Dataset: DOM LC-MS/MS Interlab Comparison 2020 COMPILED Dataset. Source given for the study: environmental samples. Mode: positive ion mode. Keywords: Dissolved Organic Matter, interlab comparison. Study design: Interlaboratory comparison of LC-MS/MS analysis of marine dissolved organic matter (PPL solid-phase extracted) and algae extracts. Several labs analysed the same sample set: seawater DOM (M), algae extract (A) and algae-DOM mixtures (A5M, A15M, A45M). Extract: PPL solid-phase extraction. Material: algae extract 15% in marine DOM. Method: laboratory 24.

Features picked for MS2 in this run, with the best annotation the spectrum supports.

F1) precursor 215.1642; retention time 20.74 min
	81.0699(77) (C6H9+)
	95.0855(70) (C7H11+)
	109.1012(50) (C8H13+)
	119.0857(36) (C9H11+)
	123.1168(60) (C9H15+)
	127.1117(90) (C8H15O+)
	137.1326(74) (C10H17+)
	147.1168(100) (C11H15+)
	151.1482(28) (C11H19+)
	155.1431(32) (C10H19O+)
	165.1273(46) (C11H17O+)
	183.1380(73) (C11H19O2+)
	201.1486(58) (C11H21O3+)
	215.1633(39) (C12H23O3+ precursor)
Annotation: Ion formula C12H23O3+; adduct and structure open.

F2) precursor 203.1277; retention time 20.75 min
	83.0855(66) (C6H11+)
	97.1012(51) (C7H13+)
	107.0855(25) (C8H11+)
	111.0805(55) (C7H11O+)
	119.0854(22) (C9H11+)
	125.0962(99) (C8H13O+)
	139.0753(38) (C8H11O2+)
	143.1068(25) (C8H15O2+)
	157.0859(31) (C8H13O3+)
	161.0598(21)
	161.0960(29)
	185.1324(23)
	189.1121(100) (C9H17O4+)
	203.1277(50) (C10H19O4+ precursor)
Annotation: Ion formula C10H19O4+; adduct and structure open. Possibly formed in the source.

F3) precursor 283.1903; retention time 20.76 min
	71.0856(20) (C5H11+)
	95.0856(35) (C7H11+)
	109.1013(43) (C8H13+)
	123.1169(35) (C9H15+)
	157.0497(17) (C7H9O4+)
	163.1482(46) (C12H19+)
	165.1639(42) (C12H21+)
	181.1588(36) (C12H21O+)
	191.1430(23) (C13H19O+)
	205.1587(32) (C14H21O+)
	209.1537(89) (C13H21O2+)
	233.1537(38) (C15H21O2+)
	251.1647(24) (C15H23O3+)
	283.1904(100) (C16H27O4+ precursor)
Annotation: Ion formula probably C16H27O4+.

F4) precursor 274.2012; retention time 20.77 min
	81.0699(21) (C6H9+)
	95.0857(14) (C7H11+)
	123.1169(20) (C9H15+)
	137.1328(14) (C10H17+)
	147.1169(86) (C11H15+)
	165.1276(76) (C11H17O+)
	175.1120(24) (C12H15O+)
	193.1224(100) (C12H17O2+)
	197.1539(47) (C12H21O2+)
	211.1335(17) (C12H19O3+)
	225.1485(55) (C13H21O3+)
	243.1595(44) (C13H23O4+)
	243.1956(17)
	257.1746(22) (C14H25O4+)
Annotation: Ion formula C14H28NO4+; adduct and structure open. Class: Fatty Acyls.

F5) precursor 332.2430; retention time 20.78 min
	115.0391(8) (C5H7O3+)
	173.1325(11) (C13H17+)
	181.1587(16) (C12H21O+)
	187.1481(11) (C14H19+)
	205.1588(11) (C14H21O+)
	209.1537(15)
	215.1432(9) (C15H19O+)
	223.1695(16) (C14H23O2+)
	233.1540(18) (C15H21O2+)
	237.1853(11) (C15H25O2+)
	250.1885(7)
	251.1642(31) (C15H23O3+)
	269.1749(100) (C15H25O4+)
	283.1905(47) (C16H27O4+)
Annotation: Ion formula C17H34NO5+; adduct and structure open.

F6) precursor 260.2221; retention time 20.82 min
	81.0699(4) (C6H9+)
	83.0857(8) (C6H11+)
	95.0855(14) (C7H11+)
	101.0961(3)
	109.1013(10) (C8H13+)
	123.1171(2)
	135.1168(3)
	147.1166(2)
	165.1640(14) (C12H21+)
	175.1483(9) (C13H19+)
	183.1745(3)
	211.1694(5) (C13H23O2+)
	229.1800(100) (C13H25O3+)
	243.1960(10) (C14H27O3+)
Annotation: Ion formula C14H30NO3+; adduct and structure open.

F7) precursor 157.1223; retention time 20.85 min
	55.0545(26) (C4H7+)
	69.0700(100) (C5H9+)
	81.0700(27) (C6H9+)
	83.0856(29) (C6H11+)
	93.0700(42) (C7H9+)
	95.0856(30) (C7H11+)
	97.0648(47) (C6H9O+)
	97.1012(59) (C7H13+)
	111.0805(43) (C7H11O+)
	111.1168(29) (C8H15+)
	121.1012(47) (C9H13+)
	139.0754(51)
	139.1118(72) (C9H15O+)
	157.1224(33) (C9H17O2+ precursor)
Annotation: C9H17O2+; most likely C9H16O2 as [M+H]+. No structure assigned.
Ranked candidates for C9H16O2 [M+H]+: 0.14 Delta-nonalactone, CCCCC1CCCC(=O)O1; 0.14 -Nonanolactone, CCCCCC1CCC(=O)O1; 0.05 3-Methyl-4-octanolide, CCCCC1OC(=O)CC1C; 0.03 4-Hydroxynonenal, CCCCCC(O)C=CC=O; 0.64 none of these

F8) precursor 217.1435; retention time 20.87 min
	69.0700(35) (C5H9+)
	97.1012(49) (C7H13+)
	107.0856(29) (C8H11+)
	111.0441(26) (C6H7O2+)
	111.1169(47) (C8H15+)
	121.1012(28) (C9H13+)
	125.0962(100) (C8H13O+)
	135.1168(21) (C10H15+)
	139.1119(36) (C9H15O+)
	153.0911(22) (C9H13O2+)
	155.0704(58) (C8H11O3+)
	173.0810(65) (C8H13O4+)
	203.1279(94) (C10H19O4+)
	217.1436(42) (C11H21O4+ precursor)
Annotation: C11H21O4+; most likely C11H20O4 as [M+H]+. No structure assigned.

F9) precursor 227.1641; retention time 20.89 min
	67.0544(33) (C5H7+)
	69.0700(47) (C5H9+)
	81.0699(71) (C6H9+)
	83.0855(33) (C6H11+)
	93.0699(48) (C7H9+)
	95.0855(51) (C7H11+)
	97.1013(36) (C7H13+)
	107.0855(46) (C8H11+)
	121.1013(49) (C9H13+)
	135.1168(65) (C10H15+)
	149.1325(100) (C11H17+)
	159.1168(34) (C12H15+)
	177.1638(66)
	195.1380(70) (C12H19O2+)
Annotation: Ion formula C13H23O3+; adduct and structure open.

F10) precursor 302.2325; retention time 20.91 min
	93.0699(4)
	107.0856(3)
	133.1014(5) (C10H13+)
	137.0963(4)
	189.1638(16) (C14H21+)
	199.1482(4)
	207.1743(11) (C14H23O+)
	217.1586(4) (C15H21O+)
	218.1310(4)
	235.1694(22) (C15H23O2+)
	253.1792(9) (C15H25O3+)
	267.1956(5) (C16H27O3+)
	271.1904(100) (C15H27O4+)
	285.2065(9) (C16H29O4+)
Annotation: Ion formula C16H32NO4+; adduct and structure open.

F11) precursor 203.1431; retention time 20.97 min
	83.0855(21) (C6H11+)
	97.1012(16) (C7H13+)
	107.0855(10) (C8H11+)
	111.0805(22) (C7H11O+)
	125.0962(36) (C8H13O+)
	139.0754(10)
	143.1066(7)
	157.0860(12)
	159.1169(11) (C12H15+)
	161.0963(12) (C11H13O+)
	170.1091(15) (C13H14+•)
	185.1325(52) (C14H17+)
	189.1122(44)
	203.1432(100) (C14H19O+ precursor)
Annotation: Ion formula C14H19O+; adduct and structure open.

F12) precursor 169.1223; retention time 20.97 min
	57.0701(90) (C4H9+)
	67.0543(30) (C5H7+)
	71.0492(100) (C4H7O+)
	81.0699(56) (C6H9+)
	93.0700(24) (C7H9+)
	95.0855(82) (C7H11+)
	107.0855(79) (C8H11+)
	109.0649(24) (C7H9O+)
	109.1012(93) (C8H13+)
	123.1168(54) (C9H15+)
	127.1118(64) (C8H15O+)
	133.1012(21) (C10H13+)
	151.1118(42) (C10H15O+)
	169.1225(23) (C10H17O2+ precursor)
Annotation: Ion formula C10H17O2+; adduct and structure open.

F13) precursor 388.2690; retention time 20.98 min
	95.0854(3)
	109.0648(3)
	123.0804(3)
	217.9524(3)
	243.1737(3)
	247.1693(21)
	261.1853(10) (C17H25O2+)
	265.1802(7)
	279.1956(30) (C17H27O3+)
	289.1798(100) (C18H25O3+)
	307.1903(12) (C18H27O4+)
	321.2061(59) (C19H29O4+)
	339.2162(9) (C19H31O5+)
	353.2318(9) (C20H33O5+)
Annotation: C20H38NO6+; most likely C20H34O6 as [M+NH4]+. No structure assigned.

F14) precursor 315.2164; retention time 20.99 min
	81.0700(46) (C6H9+)
	95.0855(69) (C7H11+)
	109.1012(58) (C8H13+)
	139.0755(74) (C8H11O2+)
	201.1638(91) (C15H21+)
	219.1744(77) (C15H23O+)
	223.1693(55) (C14H23O2+)
	237.1852(51) (C15H25O2+)
	247.1693(57) (C16H23O2+)
	251.1644(61) (C15H23O3+)
	251.2008(72) (C16H27O2+)
	265.1797(65) (C16H25O3+)
	269.1749(100) (C15H25O4+)
	283.1464(88)
Annotation: C17H31O5+; most likely C17H30O5 as [M+H]+. No structure assigned.

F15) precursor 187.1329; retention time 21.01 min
	67.0544(24) (C5H7+)
	81.0699(12) (C6H9+)
	95.0856(9) (C7H11+)
	109.0649(10) (C7H9O+)
	109.1013(100) (C8H13+)
	119.0855(6) (C9H11+)
	123.1169(9) (C9H15+)
	127.0753(11) (C7H11O2+)
	127.1117(8) (C8H15O+)
	137.0598(9)
	137.0962(8) (C9H13O+)
	145.1013(7)
	155.1066(17) (C9H15O2+)
	173.1173(33) (C9H17O3+)
Annotation: Ion formula C10H19O3+; adduct and structure open.

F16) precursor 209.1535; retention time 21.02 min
	81.0699(5) (C6H9+)
	93.0699(7) (C7H9+)
	95.0855(11) (C7H11+)
	107.0855(9) (C8H11+)
	121.1010(8) (C9H13+)
	135.0805(6) (C9H11O+)
	135.1168(18) (C10H15+)
	149.0959(5) (C10H13O+)
	149.1324(13) (C11H17+)
	153.0909(8) (C9H13O2+)
	177.1276(7) (C12H17O+)
	181.1584(5) (C12H21O+)
	191.1792(8)
	209.1536(100) (C13H21O2+ precursor)
Annotation: Ion formula C13H21O2+; adduct and structure open.

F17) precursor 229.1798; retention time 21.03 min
	57.0338(24) (C3H5O+)
	81.0699(15) (C6H9+)
	85.0649(12) (C5H9O+)
	95.0856(40) (C7H11+)
	97.1012(15) (C7H13+)
	109.1012(48) (C8H13+)
	121.1012(24) (C9H13+)
	123.1169(13) (C9H15+)
	165.1639(29) (C12H21+)
	169.1588(50) (C11H21O+)
	175.1483(34) (C13H19+)
	183.1745(18) (C12H23O+)
	197.1536(30) (C12H21O2+)
	229.1799(100) (C13H25O3+ precursor)
Annotation: Ion formula C13H25O3+; adduct and structure open.

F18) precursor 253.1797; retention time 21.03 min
	95.0855(42) (C7H11+)
	109.1013(28) (C8H13+)
	119.0857(29) (C9H11+)
	123.1166(37) (C9H15+)
	133.1014(38) (C10H13+)
	147.1167(39) (C11H15+)
	165.1275(36) (C11H17O+)
	175.1482(95) (C13H19+)
	193.1591(42) (C13H21O+)
	203.1434(44) (C14H19O+)
	221.1175(41)
	221.1537(100) (C14H21O2+)
	235.1688(33) (C15H23O2+)
	253.1798(87) (C15H25O3+ precursor)
Annotation: Ion formula C15H25O3+; adduct and structure open.

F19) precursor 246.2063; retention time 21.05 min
	95.0856(18) (C7H11+)
	135.1168(17) (C10H15+)
	136.1203(37)
	147.1170(20) (C11H15+)
	151.1481(13) (C11H19+)
	154.1308(41)
	161.1326(18) (C12H17+)
	164.1154(14)
	165.1275(16) (C11H17O+)
	169.1587(42) (C11H21O+)
	179.1433(20) (C12H19O+)
	197.1537(100) (C12H21O2+)
	215.1643(26) (C12H23O3+)
	232.1627(63)
Annotation: C13H28NO3+; most likely C13H24O3 as [M+NH4]+. No structure assigned.

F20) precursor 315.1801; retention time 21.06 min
	57.0702(21) (C4H9+)
	81.0700(21) (C6H9+)
	95.0856(29) (C7H11+)
	109.1012(21) (C8H13+)
	121.1014(18) (C9H13+)
	187.1483(15) (C14H19+)
	195.1745(27) (C13H23O+)
	201.1639(32) (C15H21+)
	219.1743(35) (C15H23O+)
	223.1695(24) (C14H23O2+)
	237.1854(15) (C15H25O2+)
	251.1643(33) (C15H23O3+)
	251.2009(23)
	269.1749(100) (C15H25O4+)
Annotation: Ion formula probably C16H27O6+.

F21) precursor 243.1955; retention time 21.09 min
	57.0702(8) (C4H9+)
	71.0492(14) (C4H7O+)
	81.0699(9) (C6H9+)
	83.0856(10) (C6H11+)
	85.0648(23) (C5H9O+)
	95.0856(25) (C7H11+)
	109.1013(29) (C8H13+)
	133.1013(9) (C10H13+)
	165.1639(29) (C12H21+)
	175.1482(35) (C13H19+)
	183.1745(14) (C12H23O+)
	193.1588(17) (C13H21O+)
	211.1694(14) (C13H23O2+)
	229.1799(100) (C13H25O3+)
Annotation: Ion formula C14H27O3+; adduct and structure open.

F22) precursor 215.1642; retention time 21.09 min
	71.0493(33) (C4H7O+)
	81.0700(55) (C6H9+)
	95.0856(65) (C7H11+)
	109.1013(35) (C8H13+)
	123.1169(38) (C9H15+)
	127.1118(100) (C8H15O+)
	133.1014(43) (C10H13+)
	137.1326(70) (C10H17+)
	147.1171(70) (C11H15+)
	155.1432(47) (C10H19O+)
	165.1276(38) (C11H17O+)
	183.1378(40) (C11H19O2+)
	201.1487(70) (C11H21O3+)
	215.1631(38) (C12H23O3+ precursor)
Annotation: C12H23O3+; most likely C12H22O3 as [M+H]+. No structure assigned.

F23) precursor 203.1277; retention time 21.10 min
	83.0492(25) (C5H7O+)
	83.0856(66) (C6H11+)
	97.1012(58) (C7H13+)
	107.0856(18) (C8H11+)
	111.0805(62) (C7H11O+)
	125.0962(95) (C8H13O+)
	135.0808(18) (C9H11O+)
	139.0755(29) (C8H11O2+)
	143.1067(19) (C8H15O2+)
	157.0860(36) (C8H13O3+)
	161.0962(30)
	185.1329(18)
	189.1123(100) (C9H17O4+)
	203.1281(47) (C10H19O4+ precursor)
Annotation: Ion formula C10H19O4+; adduct and structure open.

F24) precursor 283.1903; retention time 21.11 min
	81.0699(8) (C6H9+)
	83.0492(7) (C5H7O+)
	95.0856(13) (C7H11+)
	111.0441(39) (C6H7O2+)
	121.1013(10) (C9H13+)
	135.1169(7) (C10H15+)
	163.1482(8) (C12H19+)
	177.1639(15) (C13H21+)
	187.1483(7) (C14H19+)
	195.1745(69) (C13H23O+)
	205.1589(8) (C14H21O+)
	223.1694(25) (C14H23O2+)
	251.1643(46) (C15H23O3+)
	269.1749(100) (C15H25O4+)
Annotation: Ion formula C16H27O4+; adduct and structure open.

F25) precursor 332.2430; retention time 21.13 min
	111.0442(6) (C6H7O2+)
	173.1327(2)
	177.1638(3)
	187.1480(3)
	195.1745(20) (C13H23O+)
	205.1586(4)
	223.1694(9) (C14H23O2+)
	233.1536(2)
	251.1643(22) (C15H23O3+)
	269.1749(100) (C15H25O4+)
	283.1905(21) (C16H27O4+)
Annotation: Ion formula C17H34NO5+; adduct and structure open.

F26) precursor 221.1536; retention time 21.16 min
	85.0284(62) (C4H5O2+)
	133.1012(19) (C10H13+)
	137.0962(13) (C9H13O+)
	147.1169(19) (C11H15+)
	153.0912(19) (C9H13O2+)
	161.0962(29) (C11H13O+)
	161.1326(19) (C12H17+)
	165.0548(13)
	165.0912(23) (C10H13O2+)
	175.1119(58) (C12H15O+)
	175.1483(18) (C13H19+)
	193.1224(14) (C12H17O2+)
	193.1587(21) (C13H21O+)
	221.1537(100) (C14H21O2+ precursor)
Annotation: Ion formula C14H21O2+; adduct and structure open.

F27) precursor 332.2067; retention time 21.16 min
	111.0441(7) (C6H7O2+)
	115.0392(3)
	127.0754(11) (C7H11O2+)
	163.1483(3)
	177.1642(4)
	187.1485(4)
	195.1745(19) (C13H23O+)
	201.1123(7) (C10H17O4+)
	205.1593(3)
	223.1691(10) (C14H23O2+)
	233.1542(4)
	251.1641(22) (C15H23O3+)
	269.1748(100) (C15H25O4+)
	283.1905(24)
Annotation: Ion formula C16H30NO6+; adduct and structure open.

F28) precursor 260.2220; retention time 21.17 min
	81.0700(5) (C6H9+)
	83.0855(7) (C6H11+)
	85.0649(15) (C5H9O+)
	95.0856(12) (C7H11+)
	109.1013(16) (C8H13+)
	151.1484(5) (C11H19+)
	165.1640(31) (C12H21+)
	175.1484(19) (C13H19+)
	183.1745(6) (C12H23O+)
	193.1588(22) (C13H21O+)
	211.1692(21) (C13H23O2+)
	217.9332(7)
	229.1800(100) (C13H25O3+)
	243.1956(15) (C14H27O3+)
Annotation: Ion formula C14H30NO3+; adduct and structure open. Class: Fatty Acyls.

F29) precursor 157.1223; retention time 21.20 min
	55.0546(27) (C4H7+)
	69.0700(100) (C5H9+)
	81.0699(30) (C6H9+)
	83.0855(28) (C6H11+)
	93.0699(48) (C7H9+)
	95.0855(32) (C7H11+)
	97.0649(50) (C6H9O+)
	97.1012(65) (C7H13+)
	111.0804(47) (C7H11O+)
	111.1169(30) (C8H15+)
	121.1012(50) (C9H13+)
	139.0754(58)
	139.1118(80) (C9H15O+)
	157.1223(31) (C9H17O2+ precursor)
Annotation: Ion formula C9H17O2+; adduct and structure open. Class: Lactones. Possibly formed in the source.

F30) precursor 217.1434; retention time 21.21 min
	69.0700(30) (C5H9+)
	97.1012(46) (C7H13+)
	107.0856(22) (C8H11+)
	111.0441(26) (C6H7O2+)
	111.1169(35) (C8H15+)
	121.1012(28) (C9H13+)
	125.0962(100) (C8H13O+)
	131.0856(25) (C10H11+)
	135.0807(21) (C9H11O+)
	139.1118(41) (C9H15O+)
	155.0703(55) (C8H11O3+)
	173.0810(73) (C8H13O4+)
	203.1277(99) (C10H19O4+)
	217.1437(27) (C11H21O4+ precursor)
Annotation: C11H21O4+; most likely C11H20O4 as [M+H]+. No structure assigned.
